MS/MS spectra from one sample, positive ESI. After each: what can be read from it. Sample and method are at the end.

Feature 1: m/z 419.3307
[79.0544,11] "C6H7+";[81.0701,4] "C6H9+";[91.0542,2];[93.0699,13] "C7H9+";[95.0856,8] "C7H11+";[97.0649,2];[105.0699,4];[107.0492,5] "C7H7O+";[107.0856,5] "C8H11+";[109.1012,11] "C8H13+";[117.0698,2];[119.0854,3];[121.1012,100];[122.1045,4];[123.1168,3];[131.0854,3];[133.1012,13];[135.1169,8] "C10H15+";[143.0857,2];[145.1014,4];[147.1169,5];[159.1170,6];[163.1118,25] "C11H15O+";[171.1167,2];[173.1326,5] "C13H17+";[179.1431,3];[185.1324,4] "C14H17+";[199.1484,3];[225.1639,2];[239.1795,4] "C18H23+";[255.2107,4];[257.1901,2];[281.2261,7] "C21H29+";[299.2368,3];[401.3222,3];[419.3352,11] "C30H43O+ precursor"
Interpretation: Ion formula probably C30H43O+. Confidence 0.74. RT 5.3 min.

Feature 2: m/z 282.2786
[55.0548,46] "C4H7+";[57.0703,57] "C4H9+";[67.0547,35] "C5H7+";[69.0702,100] "C5H9+";[71.0859,36] "C5H11+";[81.0701,96] "C6H9+";[83.0857,96] "C6H11+";[85.0650,26] "C5H9O+";[89.0599,36];[93.0700,39] "C7H9+";[95.0857,99] "C7H11+";[97.1012,92] "C7H13+";[107.0857,36] "C8H11+";[109.1014,68] "C8H13+";[111.0805,27] "C7H11O+";[111.1170,37] "C8H15+";[119.0856,25] "C9H11+";[121.1015,54];[123.1166,25] "C9H15+";[131.0855,16];[133.1015,25];[135.1169,36] "C10H15+";[137.1327,31] "C10H17+";[145.1017,54];[149.1327,29] "C11H17+";[173.1326,26];[181.1013,26];[183.1173,27];[195.1176,26];[197.1322,15];[223.1488,32];[237.1637,34];[247.2423,39] "C18H31+";[265.1603,23];[265.2527,15] "C18H33O+";[282.2787,94] "C18H36NO+ precursor"
Interpretation: The ion is C18H36NO+. Confidence 1.00. RT 5.4 min.

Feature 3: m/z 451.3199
[79.0544,19] "C6H7+";[81.0701,13] "C6H9+";[89.0597,10];[93.0699,54] "C7H9+";[95.0855,13] "C7H11+";[105.0700,8] "C8H9+";[107.0855,42] "C8H11+";[109.0648,21] "C7H9O+";[109.1012,16] "C8H13+";[119.0854,7] "C9H11+";[121.1011,9];[123.1168,9] "C9H15+";[131.0856,8];[133.1012,27];[135.1169,100] "C10H15+";[145.1012,7];[147.1168,10];[149.0963,6] "C10H13O+";[151.1118,25] "C10H15O+";[159.1170,12];[161.1326,6] "C12H17+";[171.1168,8] "C13H15+";[173.1326,42] "C13H17+";[185.1326,12] "C14H17+";[187.1115,7] "C13H15O+";[197.1321,7] "C15H17+";[211.1481,11] "C16H19+";[253.1949,20] "C19H25+";[255.2101,8] "C19H27+";[271.2054,14] "C19H27O+";[299.2005,10] "C20H27O2+";[317.2110,52] "C20H29O3+";[323.2369,10] "C23H31O+";[405.3152,12] "C29H41O+";[447.3475,7];[451.3214,19] "C30H43O3+ precursor"
Interpretation: The ion is C30H43O3+. Confidence 1.00. RT 5.4 min.

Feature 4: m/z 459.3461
[55.0547,11] "C4H7+";[57.0704,11] "C4H9+";[67.0546,9] "C5H7+";[69.0702,33] "C5H9+";[81.0700,43] "C6H9+";[83.0856,18] "C6H11+";[93.0700,22] "C7H9+";[95.0856,47] "C7H11+";[97.1010,16] "C7H13+";[105.0699,11] "C8H9+";[107.0856,27] "C8H11+";[109.1012,39] "C8H13+";[119.0854,16] "C9H11+";[121.1013,25];[123.1168,27] "C9H15+";[133.1012,29];[135.1170,32] "C10H15+";[137.1329,12] "C10H17+";[145.1013,14];[147.1170,16];[149.0961,17] "C10H13O+";[149.1327,18] "C11H17+";[159.1169,15];[161.1322,13] "C12H17+";[163.1122,10] "C11H15O+";[163.1483,10] "C12H19+";[165.0912,100] "C10H13O2+";[173.1325,16] "C13H17+";[177.0909,12];[191.1066,11] "C12H15O2+";[191.1797,10];[205.1224,19] "C13H17O2+";[413.3472,12];[423.3255,19] "C29H43O2+";[424.3317,11];[441.3365,26] "C29H45O3+"
Interpretation: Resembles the [M+H]+ spectrum of Ergosterol peroxide (CC(C)C(C)C=CC(C)C1CCC2C1(C)CCC1C23C=CC2(CC(O)CCC12C)OO3, m/z 429.3363); the precursor differs by +CH2O. Likely C29H46O4, observed as [M+H]+. Treat the relationship as a lead only. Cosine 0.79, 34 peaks. RT 5.4 min.

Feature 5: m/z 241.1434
[57.0704,1];[67.0547,1];[69.0702,2];[81.0700,34] "C6H9+";[93.0701,2];[95.0856,18] "C7H11+";[105.0698,2];[107.0855,1];[109.1013,2];[113.0597,1];[119.0855,1];[121.1013,3];[135.1169,2];[137.1326,100] "C10H17+";[138.1359,5];[149.1326,2];[159.1167,2];[161.1325,4] "C12H17+";[177.1275,7] "C12H17O+";[179.1430,4] "C12H19O+";[185.1321,1];[205.1225,2];[223.1332,5] "C13H19O3+";[241.1438,1] "C13H21O4+ precursor"
Interpretation: The ion is C13H21O4+. Confidence 0.99. RT 5.3 min.

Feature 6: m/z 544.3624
[59.0608,13];[81.0700,21] "C6H9+";[83.0856,15] "C6H11+";[93.0700,13] "C7H9+";[95.0490,16] "C6H7O+";[95.0855,39] "C7H11+";[107.0855,27] "C8H11+";[109.1012,26] "C8H13+";[119.0855,30] "C9H11+";[121.1012,30];[123.1170,15] "C9H15+";[133.1012,65];[135.1169,23] "C10H15+";[145.1013,25];[147.1170,24];[149.1325,15] "C11H17+";[159.1170,26];[161.1328,20] "C12H17+";[171.1167,12] "C13H15+";[173.1325,27] "C13H17+";[175.1483,16] "C13H19+";[177.1636,19] "C13H21+";[185.1329,13] "C14H17+";[187.1481,33] "C14H19+";[189.1637,37] "C14H21+";[199.1485,14] "C15H19+";[201.1278,23] "C14H17O+";[201.1637,77] "C15H21+";[205.1588,62] "C14H21O+";[215.1432,19] "C15H19O+";[403.3007,20] "C29H39O+";[421.3102,22] "C29H41O2+";[431.2948,56] "C30H39O2+";[449.3050,100] "C30H41O3+";[450.3070,14];[509.3257,13] "C32H45O5+"
Interpretation: C32H50NO6+; most likely C32H46O6 as [M+NH4]+. No structure assigned. Confidence 0.99. RT 5.3 min.

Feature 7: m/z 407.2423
[69.0702,17];[81.0700,45] "C6H9+";[83.0857,16];[93.0699,31] "C7H9+";[95.0856,76] "C7H11+";[105.0699,20] "C8H9+";[107.0855,37] "C8H11+";[109.1013,74] "C8H13+";[119.0853,26] "C9H11+";[121.1012,76];[123.1168,53] "C9H15+";[133.1013,55];[135.1169,70] "C10H15+";[139.1117,14];[145.1012,17];[147.1169,33];[149.1326,80] "C11H17+";[159.1170,20];[161.1326,28] "C12H17+";[163.1482,22] "C12H19+";[171.1169,23];[173.1325,32] "C13H17+";[175.1482,23] "C13H19+";[177.1636,23];[187.1482,21] "C14H19+";[209.1171,27] "C12H17O3+";[257.2269,15] "C19H29+";[269.2271,17];[297.2206,21];[299.2366,18];[325.2165,56];[327.2326,15];[343.2272,55] "C22H31O3+";[353.2111,23];[361.2375,100] "C22H33O4+";[371.2231,18] "C23H31O4+"
Interpretation: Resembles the [M+H-H2O]+ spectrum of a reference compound (CC(=CCO)CCC1C(C)(O)CCC2C(C)(C(=O)O)CCCC12C, m/z 321.2424); the precursor differs by +C3H2O3. Ion formula C23H35O6+. The formula is firmer than the structure. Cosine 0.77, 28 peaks. RT 5.3 min.

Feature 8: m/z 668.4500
[81.0700,26] "C6H9+";[93.0699,16] "C7H9+";[95.0856,31] "C7H11+";[107.0857,27] "C8H11+";[109.1013,43] "C8H13+";[119.0856,18] "C9H11+";[121.1011,27];[123.1169,21] "C9H15+";[131.0854,20];[133.1012,32];[135.1169,19] "C10H15+";[145.1012,19];[147.1169,36];[149.0963,36] "C10H13O+";[159.1171,29];[161.1325,19] "C12H17+";[171.1171,17] "C13H15+";[173.1326,68] "C13H17+";[185.1322,15] "C14H17+";[187.1119,21] "C13H15O+";[189.1279,18] "C13H17O+";[197.1324,16] "C15H17+";[199.1483,15] "C15H19+";[211.1485,26] "C16H19+";[253.1951,69] "C19H25+";[255.2105,35] "C19H27+";[269.1899,34] "C19H25O+";[271.2054,100] "C19H27O+";[287.2003,25] "C19H27O2+";[299.1999,71] "C20H27O2+";[301.2154,35] "C20H29O2+";[315.1952,52] "C20H27O3+";[316.1992,15];[317.2111,95] "C20H29O3+";[331.1909,16] "C20H27O4+";[333.2050,21] "C20H29O4+"
Interpretation: C40H62NO7+; most likely C40H58O7 as [M+NH4]+. No structure assigned. Confidence 0.94. RT 5.4 min.

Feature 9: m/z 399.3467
[55.0547,15] "C4H7+";[57.0339,9] "C3H5O+";[57.0704,100] "C4H9+";[67.0546,16] "C5H7+";[69.0702,33] "C5H9+";[71.0858,10] "C5H11+";[79.0544,5] "C6H7+";[81.0700,47] "C6H9+";[83.0856,37] "C6H11+";[85.0649,13] "C5H9O+";[93.0699,11] "C7H9+";[95.0855,56] "C7H11+";[97.0648,7] "C6H9O+";[97.1012,33] "C7H13+";[107.0856,13] "C8H11+";[109.1012,43] "C8H13+";[111.1168,15] "C8H15+";[113.0961,8] "C7H13O+";[121.1012,29];[123.1168,33] "C9H15+";[125.1325,5] "C9H17+";[133.1013,7];[135.1168,24] "C10H15+";[137.1325,16] "C10H17+";[147.1169,6];[149.1326,13] "C11H17+";[151.1483,7] "C11H19+";[161.1326,6] "C12H17+";[163.1485,7] "C12H19+";[317.3202,5] "C23H41+";[335.3303,14] "C23H43O+";[337.3463,15] "C23H45O+";[339.3261,40] "C22H43O2+";[345.3153,17] "C24H41O+";[363.3261,75] "C24H43O2+";[364.3293,9]
Interpretation: C24H47O4+; most likely C24H46O4 as [M+H]+. No structure assigned. Likely class: Fatty Acyls. Confidence 0.95. RT 5.3 min.
Possible structures for C24H46O4 [M+H]+ (probability): Tetracosanedioic acid, O=C(O)CCCCCCCCCCCCCCCCCCCCCCC(=O)O: 0.50; none of these: 0.50

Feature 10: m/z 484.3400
[79.0544,9] "C6H7+";[81.0701,7] "C6H9+";[93.0699,29] "C7H9+";[95.0855,8] "C7H11+";[105.0697,4];[107.0856,25] "C8H11+";[109.1013,8] "C8H13+";[119.0856,4] "C9H11+";[121.1013,6];[123.1169,5] "C9H15+";[131.0857,4];[133.1012,13];[135.1169,100] "C10H15+";[136.1204,4];[145.1012,3];[147.0802,3];[147.1169,7];[149.0963,4] "C10H13O+";[149.1325,3];[151.1119,3];[159.1169,5];[161.1327,4] "C12H17+";[163.1484,4];[171.1167,3];[173.1326,8] "C13H17+";[187.1118,33] "C13H15O+";[211.1490,3];[253.1946,5] "C19H25+";[255.2109,5] "C19H27+";[269.1899,5] "C19H25O+";[271.2057,4];[299.2005,4];[315.1954,48] "C20H27O3+";[316.1988,4];[317.2091,3];[447.3470,3]
Interpretation: C30H46NO4+; most likely C30H42O4 as [M+NH4]+. No structure assigned. Likely class: Prenol lipids. Confidence 0.93. RT 5.4 min.

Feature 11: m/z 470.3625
[71.0494,5] "C4H7O+";[81.0700,8] "C6H9+";[93.0699,5] "C7H9+";[95.0856,8] "C7H11+";[107.0855,5] "C8H11+";[109.1012,17] "C8H13+";[117.0697,3];[121.1013,4];[123.1168,5] "C9H15+";[131.0856,9];[133.1012,38];[135.1169,8] "C10H15+";[147.1168,12];[153.1275,73] "C10H17O+";[159.1169,16];[161.1327,4];[173.1326,100] "C13H17+";[174.1359,5];[179.1065,4] "C11H15O2+";[185.1325,10] "C14H17+";[187.1482,3];[199.1481,4];[213.1638,5] "C16H21+";[243.2110,4];[255.2106,38] "C19H27+";[256.2142,3];[261.2211,3];[283.2053,3];[301.2154,6] "C20H29O2+";[317.2111,6] "C20H29O3+";[389.3205,5] "C29H41+";[407.3312,20] "C29H43O+";[435.3260,16] "C30H43O2+";[447.3483,3];[453.3366,31] "C30H45O3+";[454.3393,3]
Interpretation: The ion is C30H48NO3+. Confidence 1.00. RT 5.3 min.

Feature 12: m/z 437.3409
[67.0547,12] "C5H7+";[69.0702,15] "C5H9+";[81.0701,43] "C6H9+";[83.0857,12] "C6H11+";[93.0700,23] "C7H9+";[95.0856,36] "C7H11+";[105.0699,20] "C8H9+";[107.0857,27] "C8H11+";[109.1013,49] "C8H13+";[119.0854,15] "C9H11+";[121.1012,30];[123.1169,31] "C9H15+";[131.0854,16];[133.1013,100];[135.1169,29] "C10H15+";[137.1325,14] "C10H17+";[145.1014,13];[147.1170,41];[149.1326,32] "C11H17+";[159.1169,28];[161.1325,20] "C12H17+";[163.1479,14] "C12H19+";[171.1165,12] "C13H15+";[173.1326,47] "C13H17+";[175.1486,13] "C13H19+";[185.1326,15] "C14H17+";[187.1485,13] "C14H19+";[199.1486,12] "C15H19+";[201.1639,14] "C15H21+";[225.1637,11] "C17H21+";[253.1953,13] "C19H25+";[255.2106,20] "C19H27+";[267.2101,12] "C20H27+";[301.2161,25] "C20H29O2+";[391.3384,19];[437.3422,20] "C30H45O2+ precursor"
Interpretation: The ion is C30H45O2+. Confidence 1.00. RT 5.3 min.

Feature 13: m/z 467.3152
[67.0546,15] "C5H7+";[81.0700,42] "C6H9+";[93.0699,31] "C7H9+";[95.0856,39] "C7H11+";[105.0699,19] "C8H9+";[107.0856,40] "C8H11+";[109.1013,75] "C8H13+";[119.0855,24] "C9H11+";[121.1011,37];[123.1170,26] "C9H15+";[131.0855,24];[133.1012,62];[135.1169,41] "C10H15+";[145.1009,17];[147.1169,30];[149.0963,28] "C10H13O+";[151.1116,21] "C10H15O+";[159.1172,28];[161.1326,18] "C12H17+";[165.0905,14] "C10H13O2+";[167.1068,26] "C10H15O2+";[171.1170,19] "C13H15+";[173.1326,42] "C13H17+";[185.1324,16] "C14H17+";[187.1117,20] "C13H15O+";[211.1485,21] "C16H19+";[253.1949,37] "C19H25+";[255.2105,27] "C19H27+";[269.1895,16] "C19H25O+";[271.2058,21] "C19H27O+";[299.1997,29] "C20H27O2+";[315.1950,23] "C20H27O3+";[317.2110,20] "C20H29O3+";[421.3097,39] "C29H41O2+";[449.3020,21];[467.3143,100] "C30H43O4+ precursor"
Interpretation: The ion is C30H43O4+. Confidence 0.99. RT 5.2 min.

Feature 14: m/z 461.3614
[55.0547,5] "C4H7+";[57.0703,10] "C4H9+";[69.0338,14] "C4H5O+";[69.0702,14] "C5H9+";[71.0495,5] "C4H7O+";[71.0858,8] "C5H11+";[81.0701,21] "C6H9+";[83.0857,9] "C6H11+";[85.1013,5] "C6H13+";[93.0699,12] "C7H9+";[95.0856,22] "C7H11+";[97.1012,7] "C7H13+";[105.0696,5] "C8H9+";[107.0856,14] "C8H11+";[109.0650,9] "C7H9O+";[109.1013,17] "C8H13+";[111.0804,7] "C7H11O+";[111.1168,7] "C8H15+";[119.0854,8] "C9H11+";[121.1012,12];[123.1169,10] "C9H15+";[125.0962,5] "C8H13O+";[131.0854,6];[133.1012,13];[135.1168,17] "C10H15+";[145.1014,5];[147.1166,8];[149.1326,9] "C11H17+";[153.0911,100] "C9H13O2+";[159.1168,8];[161.1327,6] "C12H17+";[163.1483,7] "C12H19+";[173.1323,5] "C13H17+";[179.1066,8] "C11H15O2+";[415.3581,24] "C28H47O2+";[443.3566,12]
Interpretation: The ion is C29H49O4+. Confidence 0.99. RT 5.3 min.

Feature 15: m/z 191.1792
[55.0547,2] "C4H7+";[57.0703,2];[67.0546,4] "C5H7+";[69.0702,13] "C5H9+";[73.0289,1];[79.0545,2] "C6H7+";[81.0700,11] "C6H9+";[83.0857,8] "C6H11+";[91.0543,2] "C7H7+";[93.0700,13] "C7H9+";[95.0855,44] "C7H11+";[97.1010,4] "C7H13+";[105.0699,4] "C8H9+";[107.0492,1];[107.0605,2];[107.0856,21] "C8H11+";[109.1013,26] "C8H13+";[118.0864,1];[121.0648,2];[121.1012,43];[122.1046,1];[123.1167,2] "C9H15+";[123.9648,1];[131.0854,2];[133.1013,4];[135.1169,44] "C10H15+";[136.1200,1];[145.1013,6];[149.0957,2];[149.1325,18] "C11H17+";[150.1020,1];[163.1112,2];[163.1471,1];[173.0955,1];[173.1336,1];[191.1795,100] "C14H23+ precursor"
Interpretation: The ion is C14H23+. Confidence 1.00. RT 5.3 min.

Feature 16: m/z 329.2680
[55.0547,20] "C4H7+";[57.0704,44] "C4H9+";[67.0546,34] "C5H7+";[69.0702,45] "C5H9+";[71.0858,31] "C5H11+";[81.0700,83] "C6H9+";[83.0856,53] "C6H11+";[85.1013,20] "C6H13+";[93.0699,35] "C7H9+";[95.0856,100] "C7H11+";[97.0650,23] "C6H9O+";[97.1012,53] "C7H13+";[107.0855,40] "C8H11+";[109.1013,60] "C8H13+";[111.0806,20] "C7H11O+";[111.1169,21] "C8H15+";[121.1012,60];[123.1167,41] "C9H15+";[125.0965,24] "C8H13O+";[133.1012,18];[135.1169,62] "C10H15+";[137.1325,17] "C10H17+";[139.1119,19] "C9H15O+";[147.1173,15];[149.1325,42] "C11H17+";[163.1483,29] "C12H19+";[177.1641,19] "C13H21+";[187.1119,28];[201.0912,29];[233.2267,52] "C17H29+";[251.2365,45] "C17H31O+";[265.1586,23];[269.1898,37];[279.2313,35] "C18H31O2+";[283.1690,38];[329.2696,65] "C19H37O4+ precursor"
Interpretation: C19H37O4+; most likely C19H36O4 as [M+H]+. No structure assigned. Confidence 0.91. RT 5.2 min.
Possible structures for C19H36O4 [M+H]+ (probability): Nonadecandioic acid, O=C(O)CCCCCCCCCCCCCCCCCC(=O)O: 0.24; 18-methoxy-18-oxooctadecanoic acid, COC(=O)CCCCCCCCCCCCCCCCC(=O)O: 0.07; none of these: 0.69

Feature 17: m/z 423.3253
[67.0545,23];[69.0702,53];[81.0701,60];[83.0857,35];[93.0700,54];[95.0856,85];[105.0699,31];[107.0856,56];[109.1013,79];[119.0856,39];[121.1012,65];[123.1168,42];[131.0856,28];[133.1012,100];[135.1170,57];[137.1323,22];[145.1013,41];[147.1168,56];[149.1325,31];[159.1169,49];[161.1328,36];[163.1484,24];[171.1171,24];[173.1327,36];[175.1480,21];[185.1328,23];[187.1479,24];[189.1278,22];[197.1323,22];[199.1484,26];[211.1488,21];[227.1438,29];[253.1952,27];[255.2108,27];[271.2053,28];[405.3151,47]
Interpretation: Unassigned. RT 5.2 min.

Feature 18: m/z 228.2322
[55.0547,10] "C4H7+";[56.0501,1] "C3H6N+";[57.0703,6] "C4H9+";[67.0546,2] "C5H7+";[69.0702,14] "C5H9+";[70.0655,13] "C4H8N+";[71.0497,1] "C4H7O+";[71.0859,4] "C5H11+";[81.0703,5] "C6H9+";[83.0857,11] "C6H11+";[84.0809,14] "C5H10N+";[85.1012,1] "C6H13+";[93.0701,1] "C7H9+";[95.0854,6] "C7H11+";[97.1012,8] "C7H13+";[98.0966,1] "C6H12N+";[105.0698,2];[107.0858,1] "C8H11+";[109.1013,3] "C8H13+";[111.1173,3] "C8H15+";[119.0858,1];[119.9757,1];[121.1013,2];[131.0861,1];[133.1014,1];[143.0852,1];[145.1014,3];[147.0806,4];[147.1172,3];[159.1170,3];[169.1021,1];[171.1170,2];[173.0964,1];[185.1317,1];[210.2224,3] "C14H28N+";[228.2324,100] "C14H30NO+ precursor"
Interpretation: C14H30NO+; most likely C14H29NO as [M+H]+. No structure assigned. Confidence 0.85. RT 5.4 min.

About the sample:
Source given for the study: environmental samples
Mass spectrometer: Q Exactive
Preparation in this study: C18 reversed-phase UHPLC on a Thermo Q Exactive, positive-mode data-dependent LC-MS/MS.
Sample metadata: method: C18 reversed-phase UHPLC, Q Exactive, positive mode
Project: EMP 500 Metabolomics
